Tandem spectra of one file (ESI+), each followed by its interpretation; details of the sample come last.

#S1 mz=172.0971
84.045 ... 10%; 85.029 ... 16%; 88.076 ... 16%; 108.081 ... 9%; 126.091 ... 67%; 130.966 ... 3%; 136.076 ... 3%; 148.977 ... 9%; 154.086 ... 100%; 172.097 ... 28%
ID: Likely formula C8H13NO3 ([M+H]+, ion C8H14NO3+). Retention time: 4.5 min.
Annotated peaks: m/z 84.045 C4H6NO+ (C4H8O2 lost); m/z 85.029 C4H5O2+ (C4H9NO lost); m/z 88.076 C4H10NO+ (C4H4O2 lost); m/z 108.081 C7H10N+ (CH2O2 + H2O lost); m/z 126.091 C7H12NO+ (CH2O2 lost); m/z 154.086 C8H12NO2+ (H2O lost); m/z 172.097 C8H14NO3+ precursor

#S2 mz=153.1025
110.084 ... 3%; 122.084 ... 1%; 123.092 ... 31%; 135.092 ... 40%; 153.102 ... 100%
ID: Likely formula C8H12N2O ([M+H]+, ion C8H13N2O+). Retention time: 4.6 min.
Annotated peaks: m/z 123.092 C7H11N2+ (CH2O lost); m/z 135.092 C8H11N2+ (H2O lost); m/z 153.102 C8H13N2O+ precursor
Candidates for C8H12N2O [M+H]+, with the chance of each: 0.30 2-(3,6-dimethylpyrazin-2-yl)ethanol, Cc1cnc(C)c(CCO)n1; 0.07 2-(5,6-dimethylpyrazin-2-yl)ethanol, Cc1ncc(CCO)nc1C; 0.06 Cc1cnc(CCO)c(C)n1 (in silico); 0.57 something else

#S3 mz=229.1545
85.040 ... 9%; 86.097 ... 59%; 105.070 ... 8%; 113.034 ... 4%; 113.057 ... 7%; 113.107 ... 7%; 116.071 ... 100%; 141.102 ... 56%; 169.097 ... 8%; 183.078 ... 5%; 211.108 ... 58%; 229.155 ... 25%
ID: Ion formula C11H21N2O3+; adduct and structure open. Class: Carboxylic acids and derivatives. Possibly formed in the source. Retention time: 4.6 min.
Annotated peaks: m/z 85.040 C3H5N2O+ (C8H16O2 lost); m/z 86.097 C5H12N+ (C6H9NO3 lost); m/z 105.070 C8H9+ (C3H12N2O3 lost); m/z 113.034 C4H5N2O2+ (C7H16O lost); m/z 113.107 C6H13N2+ (C5H8O3 lost); m/z 116.071 C5H10NO2+ (C6H11NO lost); m/z 141.102 C7H13N2O+ (C4H8O2 lost); m/z 169.097 C8H13N2O2+ (C3H8O lost); m/z 229.155 C11H21N2O3+ precursor

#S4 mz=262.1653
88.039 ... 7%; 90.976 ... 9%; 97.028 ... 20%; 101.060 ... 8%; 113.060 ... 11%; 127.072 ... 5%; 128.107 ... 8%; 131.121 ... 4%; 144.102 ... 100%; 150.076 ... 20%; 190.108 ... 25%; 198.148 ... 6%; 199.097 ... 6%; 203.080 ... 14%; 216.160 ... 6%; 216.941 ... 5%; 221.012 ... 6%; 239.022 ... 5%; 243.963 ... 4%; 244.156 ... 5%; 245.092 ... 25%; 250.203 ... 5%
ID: Ion formula probably C12H24NO5+. Retention time: 4.6 min.
Annotated peaks: m/z 88.039 C3H6NO2+ (C9H18O3 lost); m/z 97.028 C5H5O2+ (C7H19NO3 lost); m/z 101.060 C5H9O2+ (C7H15NO3 lost); m/z 113.060 C6H9O2+ (C6H15NO3 lost); m/z 128.107 C7H14NO+ (C5H10O4 lost); m/z 144.102 C7H14NO2+ (C5H10O3 lost); m/z 150.076 C5H12NO4+ (C7H12O lost); m/z 190.108 C8H16NO4+ (C4H8O lost); m/z 198.148 C11H20NO2+ (CH2O2 + H2O lost); m/z 199.097 C10H15O4+ (C2H9NO lost); m/z 216.160 C11H22NO3+ (CH2O2 lost); m/z 244.156 C12H22NO4+ (H2O lost)

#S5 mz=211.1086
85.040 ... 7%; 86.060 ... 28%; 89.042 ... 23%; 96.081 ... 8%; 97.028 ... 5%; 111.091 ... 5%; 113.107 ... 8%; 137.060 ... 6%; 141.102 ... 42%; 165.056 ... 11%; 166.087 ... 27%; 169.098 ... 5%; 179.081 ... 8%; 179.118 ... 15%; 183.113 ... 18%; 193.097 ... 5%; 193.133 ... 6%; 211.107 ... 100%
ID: Ion formula C10H15N2O3+; adduct and structure open. Possibly formed in the source. Retention time: 4.6 min.
Annotated peaks: m/z 85.040 C3H5N2O+ (C7H10O2 lost); m/z 86.060 C4H8NO+ (C6H7NO2 lost); m/z 96.081 C6H10N+ (C4H5NO3 lost); m/z 97.028 C5H5O2+ (C5H10N2O lost); m/z 111.091 C6H11N2+ (C4H4O3 lost); m/z 113.107 C6H13N2+ (C4H2O3 lost); m/z 137.060 C8H9O2+ (C2H6N2O lost); m/z 141.102 C7H13N2O+ (C3H2O2 lost); m/z 165.056 C9H9O3+ (CH6N2 lost); m/z 166.087 C9H12NO2+ (CH3NO lost); m/z 169.098 C8H13N2O2+ (C2H2O lost); m/z 179.081 C9H11N2O2+ (CH4O lost); m/z 183.113 C9H15N2O2+ (CO lost); m/z 193.097 C10H13N2O2+ (H2O lost); m/z 211.107 C10H15N2O3+ precursor

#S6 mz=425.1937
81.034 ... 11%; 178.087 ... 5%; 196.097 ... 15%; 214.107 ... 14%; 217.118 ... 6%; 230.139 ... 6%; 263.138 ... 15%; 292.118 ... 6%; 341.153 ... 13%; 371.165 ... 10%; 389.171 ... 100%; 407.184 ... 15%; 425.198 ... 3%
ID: Likely formula C20H28N2O8 ([M+H]+, ion C20H29N2O8+). Class: Carboxylic acids and derivatives. Retention time: 4.6 min.
Annotated peaks: m/z 81.034 C5H5O+; m/z 178.087 C10H12NO2+; m/z 196.097 C10H14NO3+; m/z 214.107 C10H16NO4+; m/z 217.118 C9H17N2O4+; m/z 230.139 C11H20NO4+ (C9H9NO4 lost); m/z 263.138 C14H19N2O3+ (C6H10O5 lost); m/z 292.118 C15H18NO5+ (C5H11NO3 lost); m/z 389.171 C20H25N2O6+ (2 H2O lost); m/z 407.184 C20H27N2O7+ (H2O lost)
Candidates for C20H28N2O8 [M+H]+, with the chance of each: 0.10 O=C(O)C(Cc1ccccc1)NC(=O)C1CCCN1CC(=O)C(O)C(O)C(O)CO (in silico); 0.09 O=C(O)C(Cc1ccccc1)NC(=O)C1CCCN1CC1(O)OC(CO)C(O)C1O (in silico); 0.81 something else

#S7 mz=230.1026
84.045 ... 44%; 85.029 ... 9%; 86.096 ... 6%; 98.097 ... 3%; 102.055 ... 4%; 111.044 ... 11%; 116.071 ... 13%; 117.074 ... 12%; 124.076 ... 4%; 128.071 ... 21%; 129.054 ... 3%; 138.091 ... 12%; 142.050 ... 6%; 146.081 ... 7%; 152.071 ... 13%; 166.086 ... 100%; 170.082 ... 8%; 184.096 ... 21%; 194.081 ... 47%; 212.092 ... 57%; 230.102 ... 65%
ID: Ion formula C10H16NO5+; adduct and structure open. Possibly formed in the source. Retention time: 4.6 min.
Annotated peaks: m/z 84.045 C4H6NO+ (C6H10O4 lost); m/z 85.029 C4H5O2+ (C6H11NO3 lost); m/z 86.096 C5H12N+ (C5H4O5 lost); m/z 111.044 C6H7O2+ (C4H9NO3 lost); m/z 116.071 C5H10NO2+ (C5H6O3 lost); m/z 128.071 C6H10NO2+ (C4H6O3 lost); m/z 138.091 C8H12NO+ (C2H4O4 lost); m/z 142.050 C6H8NO3+ (C4H8O2 lost); m/z 146.081 C6H12NO3+ (C4H4O2 lost); m/z 152.071 C8H10NO2+ (C2H6O3 lost); m/z 166.086 C9H12NO2+ (CH2O2 + H2O lost); m/z 170.082 C8H12NO3+ (C2H4O2 lost); m/z 184.096 C9H14NO3+ (CH2O2 lost); m/z 194.081 C10H12NO3+ (2 H2O lost); m/z 212.092 C10H14NO4+ (H2O lost); m/z 230.102 C10H16NO5+ precursor

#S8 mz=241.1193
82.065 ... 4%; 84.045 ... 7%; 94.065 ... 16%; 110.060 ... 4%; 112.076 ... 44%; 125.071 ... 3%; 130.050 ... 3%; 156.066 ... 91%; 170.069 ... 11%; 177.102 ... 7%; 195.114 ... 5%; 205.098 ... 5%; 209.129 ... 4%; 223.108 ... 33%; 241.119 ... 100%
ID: Ion formula C11H17N2O4+; adduct and structure open. Retention time: 4.7 min.
Annotated peaks: m/z 82.065 C5H8N+ (C6H9NO4 lost); m/z 84.045 C4H6NO+ (C7H11NO3 lost); m/z 94.065 C6H8N+ (C5H9NO4 lost); m/z 110.060 C6H8NO+ (C5H9NO3 lost); m/z 112.076 C6H10NO+ (C5H7NO3 lost); m/z 156.066 C7H10NO3+ (C4H7NO lost); m/z 170.069 C7H10N2O3+•; m/z 177.102 C10H13N2O+ (CH2O2 + H2O lost); m/z 195.114 C10H15N2O2+ (CH2O2 lost); m/z 205.098 C11H13N2O2+ (2 H2O lost); m/z 223.108 C11H15N2O3+ (H2O lost); m/z 241.119 C11H17N2O4+ precursor

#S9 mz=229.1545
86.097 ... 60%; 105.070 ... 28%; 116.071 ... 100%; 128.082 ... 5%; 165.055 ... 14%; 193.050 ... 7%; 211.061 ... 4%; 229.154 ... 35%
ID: Ion formula C11H21N2O3+; adduct and structure open. Class: Carboxylic acids and derivatives. Possibly formed in the source. Retention time: 4.7 min.
Annotated peaks: m/z 86.097 C5H12N+ (C6H9NO3 lost); m/z 105.070 C8H9+ (C3H12N2O3 lost); m/z 116.071 C5H10NO2+ (C6H11NO lost); m/z 229.154 C11H21N2O3+ precursor

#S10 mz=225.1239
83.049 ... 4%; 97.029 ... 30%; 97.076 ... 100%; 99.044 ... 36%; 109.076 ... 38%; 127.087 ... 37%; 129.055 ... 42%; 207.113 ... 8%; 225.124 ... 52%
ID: Ion formula C11H17N2O3+; adduct and structure open. Retention time: 4.7 min.
Annotated peaks: m/z 83.049 C5H7O+ (C6H10N2O2 lost); m/z 97.029 C5H5O2+ (C6H12N2O lost); m/z 97.076 C5H9N2+ (C6H8O3 lost); m/z 99.044 C5H7O2+ (C6H10N2O lost); m/z 109.076 C6H9N2+ (C5H8O3 lost); m/z 127.087 C6H11N2O+ (C5H6O2 lost); m/z 129.055 C6H9O3+ (C5H8N2 lost); m/z 207.113 C11H15N2O2+ (H2O lost); m/z 225.124 C11H17N2O3+ precursor

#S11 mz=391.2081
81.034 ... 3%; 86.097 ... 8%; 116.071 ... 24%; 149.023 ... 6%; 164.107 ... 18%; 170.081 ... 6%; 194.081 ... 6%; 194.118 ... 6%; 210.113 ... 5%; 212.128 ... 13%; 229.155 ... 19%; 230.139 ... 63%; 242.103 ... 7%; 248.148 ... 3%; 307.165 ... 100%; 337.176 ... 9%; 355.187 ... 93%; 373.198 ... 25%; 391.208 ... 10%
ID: Likely formula C17H30N2O8 ([M+H]+, ion C17H31N2O8+). Class: Carboxylic acids and derivatives. Retention time: 4.7 min.
Annotated peaks: m/z 86.097 C5H12N+; m/z 116.071 C5H10NO2+; m/z 149.023 C8H5O3+; m/z 164.107 C10H14NO+; m/z 170.081 C8H12NO3+; m/z 194.081 C10H12NO3+ (C7H19NO5 lost); m/z 194.118 C11H16NO2+ (C6H15NO6 lost); m/z 210.113 C11H16NO3+ (C6H15NO5 lost); m/z 212.128 C11H18NO3+ (C6H13NO5 lost); m/z 229.155 C11H21N2O3+ (C6H10O5 lost); m/z 230.139 C11H20NO4+ (C6H11NO4 lost); m/z 242.103 C11H16NO5+ (C6H15NO3 lost); m/z 307.165 C16H23N2O4+ (CH8O4 lost); m/z 337.176 C17H25N2O5+ (3 H2O lost); m/z 355.187 C17H27N2O6+ (2 H2O lost); m/z 373.198 C17H29N2O7+ (H2O lost); m/z 391.208 C17H31N2O8+ precursor
Candidates for C17H30N2O8 [M+H]+, with the chance of each: 0.15 CC(C)CC(NCC(=O)C(O)C(O)C(O)CO)C(=O)N1CCCC1C(=O)O (in silico); 0.85 something else

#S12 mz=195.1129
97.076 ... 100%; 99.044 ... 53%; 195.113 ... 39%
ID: Likely formula C10H14N2O2 ([M+H]+, ion C10H15N2O2+). Retention time: 4.7 min.
Annotated peaks: m/z 97.076 C5H9N2+ (C5H6O2 lost); m/z 99.044 C5H7O2+ (C5H8N2 lost); m/z 195.113 C10H15N2O2+ precursor

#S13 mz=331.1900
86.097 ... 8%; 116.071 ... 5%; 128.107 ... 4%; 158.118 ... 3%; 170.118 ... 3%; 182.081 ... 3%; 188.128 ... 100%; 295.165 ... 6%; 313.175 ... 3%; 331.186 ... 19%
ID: No annotation. Retention time: 4.8 min.

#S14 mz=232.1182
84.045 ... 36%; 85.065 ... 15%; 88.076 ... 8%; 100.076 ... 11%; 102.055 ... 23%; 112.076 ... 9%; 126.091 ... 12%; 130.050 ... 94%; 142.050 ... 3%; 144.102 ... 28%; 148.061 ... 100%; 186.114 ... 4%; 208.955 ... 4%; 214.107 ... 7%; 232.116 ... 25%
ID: Likely formula C10H17NO5 ([M+H]+, ion C10H18NO5+). Class: Carboxylic acids and derivatives. Retention time: 4.8 min.
Annotated peaks: m/z 84.045 C4H6NO+ (C6H12O4 lost); m/z 85.065 C5H9O+ (C5H9NO4 lost); m/z 88.076 C4H10NO+ (C6H8O4 lost); m/z 100.076 C5H10NO+ (C5H8O4 lost); m/z 102.055 C4H8NO2+ (C6H10O3 lost); m/z 112.076 C6H10NO+ (C4H8O4 lost); m/z 126.091 C7H12NO+ (C3H6O4 lost); m/z 130.050 C5H8NO3+ (C5H10O2 lost); m/z 144.102 C7H14NO2+ (C3H4O3 lost); m/z 148.061 C5H10NO4+ (C5H8O lost); m/z 214.107 C10H16NO4+ (H2O lost); m/z 232.116 C10H18NO5+ precursor
Candidates for C10H17NO5 [M+H]+, with the chance of each: 0.32 CC(C)CC(=O)NC(CCC(=O)O)C(=O)O; 0.03 Glu-C5:0, CCCCC(=O)NC(CCC(=O)O)C(=O)O (in silico); 0.65 something else

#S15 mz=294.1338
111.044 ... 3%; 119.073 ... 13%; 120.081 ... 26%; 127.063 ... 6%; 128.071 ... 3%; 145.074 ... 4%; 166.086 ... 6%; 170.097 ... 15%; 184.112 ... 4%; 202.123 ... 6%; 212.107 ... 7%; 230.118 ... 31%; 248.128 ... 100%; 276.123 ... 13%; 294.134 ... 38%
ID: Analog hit: 2-[[(1R)-1-carboxy-2-phenylethyl]amino]pentanedioic acid | O=C(O)CCC(NC(Cc1ccccc1)C(=O)O)C(=O)O | [M+H]+ | delta -1.9793 | +CH2 -O. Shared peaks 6, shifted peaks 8. Ion C15H20NO5+, neutral C15H19NO5. Treat the relationship as a lead only. Retention time: 4.8 min.
Annotated peaks: m/z 119.073 C8H9N+•; m/z 120.081 C8H10N+ (C7H10O5 lost); m/z 128.071 C6H10NO2+ (C9H10O3 lost); m/z 166.086 C9H12NO2+ (C6H8O3 lost); m/z 184.112 C13H14N+ (C2H6O5 lost); m/z 202.123 C13H16NO+ (C2H4O4 lost); m/z 212.107 C14H14NO+ (CH6O4 lost); m/z 230.118 C14H16NO2+ (CH2O2 + H2O lost); m/z 248.128 C14H18NO3+ (CH2O2 lost); m/z 294.134 C15H20NO5+ precursor

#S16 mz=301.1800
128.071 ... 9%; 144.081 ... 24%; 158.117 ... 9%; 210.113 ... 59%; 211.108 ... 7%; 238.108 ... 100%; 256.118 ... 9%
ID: No annotation. Retention time: 4.8 min.

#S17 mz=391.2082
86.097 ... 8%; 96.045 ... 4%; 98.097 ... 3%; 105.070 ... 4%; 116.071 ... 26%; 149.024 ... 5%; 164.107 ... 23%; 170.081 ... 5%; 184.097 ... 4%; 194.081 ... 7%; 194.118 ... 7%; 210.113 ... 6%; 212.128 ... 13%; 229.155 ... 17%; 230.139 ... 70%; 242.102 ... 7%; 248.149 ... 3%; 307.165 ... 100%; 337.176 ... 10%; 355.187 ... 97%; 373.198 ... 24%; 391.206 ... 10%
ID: Likely formula C17H30N2O8 ([M+H]+, ion C17H31N2O8+). Class: Carboxylic acids and derivatives. Retention time: 4.8 min.
Annotated peaks: m/z 86.097 C5H12N+; m/z 116.071 C5H10NO2+; m/z 149.024 C8H5O3+; m/z 164.107 C10H14NO+; m/z 170.081 C8H12NO3+; m/z 194.081 C10H12NO3+ (C7H19NO5 lost); m/z 194.118 C11H16NO2+ (C6H15NO6 lost); m/z 210.113 C11H16NO3+ (C6H15NO5 lost); m/z 212.128 C11H18NO3+ (C6H13NO5 lost); m/z 229.155 C11H21N2O3+ (C6H10O5 lost); m/z 230.139 C11H20NO4+ (C6H11NO4 lost); m/z 242.102 C11H16NO5+ (C6H15NO3 lost); m/z 307.165 C16H23N2O4+ (CH8O4 lost); m/z 337.176 C17H25N2O5+ (3 H2O lost); m/z 355.187 C17H27N2O6+ (2 H2O lost); m/z 373.198 C17H29N2O7+ (H2O lost); m/z 391.206 C17H31N2O8+ precursor
Candidates for C17H30N2O8 [M+H]+, with the chance of each: 0.15 CC(C)CC(NCC(=O)C(O)C(O)C(O)CO)C(=O)N1CCCC1C(=O)O (in silico); 0.85 something else

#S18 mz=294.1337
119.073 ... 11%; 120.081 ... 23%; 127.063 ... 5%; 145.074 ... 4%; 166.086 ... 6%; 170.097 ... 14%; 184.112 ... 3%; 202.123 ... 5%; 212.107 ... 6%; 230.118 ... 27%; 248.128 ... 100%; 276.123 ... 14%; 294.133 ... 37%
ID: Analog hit: 2-[[(1R)-1-carboxy-2-phenylethyl]amino]pentanedioic acid | O=C(O)CCC(NC(Cc1ccccc1)C(=O)O)C(=O)O | [M+H]+ | delta -1.9793 | +CH2 -O. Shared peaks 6, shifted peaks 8. Formula C15H19NO5, [M+H]+. The link is tentative. Retention time: 4.9 min.
Annotated peaks: m/z 119.073 C8H9N+•; m/z 120.081 C8H10N+ (C7H10O5 lost); m/z 166.086 C9H12NO2+ (C6H8O3 lost); m/z 184.112 C13H14N+ (C2H6O5 lost); m/z 202.123 C13H16NO+ (C2H4O4 lost); m/z 212.107 C14H14NO+ (CH6O4 lost); m/z 230.118 C14H16NO2+ (CH2O2 + H2O lost); m/z 248.128 C14H18NO3+ (CH2O2 lost); m/z 294.133 C15H20NO5+ precursor

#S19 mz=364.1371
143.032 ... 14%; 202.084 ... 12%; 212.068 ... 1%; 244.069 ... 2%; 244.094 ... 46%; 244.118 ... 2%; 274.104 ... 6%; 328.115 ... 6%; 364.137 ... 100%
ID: Likely formula C16H23NO7 ([M+Na]+, ion C16H23NNaO7+). Retention time: 4.9 min.
Annotated peaks: m/z 143.032 C4H8NaO4+; m/z 202.084 C10H13NNaO2+ (C6H10O5 lost); m/z 244.094 C12H15NNaO3+ (C4H8O4 lost); m/z 244.118 C11H18NO5+ (C5H5NaO2 lost); m/z 274.104 C13H17NNaO4+ (C3H6O3 lost); m/z 364.137 C16H23NNaO7+ precursor
Candidates for C16H23NO7 [M+Na]+, with the chance of each: 0.30 COc1cc(C=CCNC(C=O)C(O)C(O)C(O)CO)ccc1O; 0.09 COC(=O)C(Cc1ccccc1)NC(C=O)C(O)C(O)C(O)CO (in silico); 0.61 something else

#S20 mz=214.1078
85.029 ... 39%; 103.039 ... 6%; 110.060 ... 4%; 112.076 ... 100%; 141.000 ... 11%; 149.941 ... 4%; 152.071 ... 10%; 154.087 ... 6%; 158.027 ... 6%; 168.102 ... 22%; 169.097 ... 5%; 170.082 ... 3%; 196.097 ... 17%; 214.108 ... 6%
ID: Ion formula C10H16NO4+; adduct and structure open. Retention time: 4.9 min.
Annotated peaks: m/z 85.029 C4H5O2+ (C6H11NO2 lost); m/z 103.039 C4H7O3+ (C6H9NO lost); m/z 110.060 C6H8NO+ (C4H8O3 lost); m/z 112.076 C6H10NO+ (C4H6O3 lost); m/z 152.071 C8H10NO2+ (C2H6O2 lost); m/z 154.087 C8H12NO2+ (C2H4O2 lost); m/z 168.102 C9H14NO2+ (CH2O2 lost); m/z 196.097 C10H14NO3+ (H2O lost); m/z 214.108 C10H16NO4+ precursor

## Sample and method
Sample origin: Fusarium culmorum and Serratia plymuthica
MS platform: Q-Exactive
Preparation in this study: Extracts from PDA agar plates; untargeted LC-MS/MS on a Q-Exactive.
Treatment: co-culture interaction zone
Medium: PDA agar
Dataset: Fusarium - Serratia Interaction
Keywords: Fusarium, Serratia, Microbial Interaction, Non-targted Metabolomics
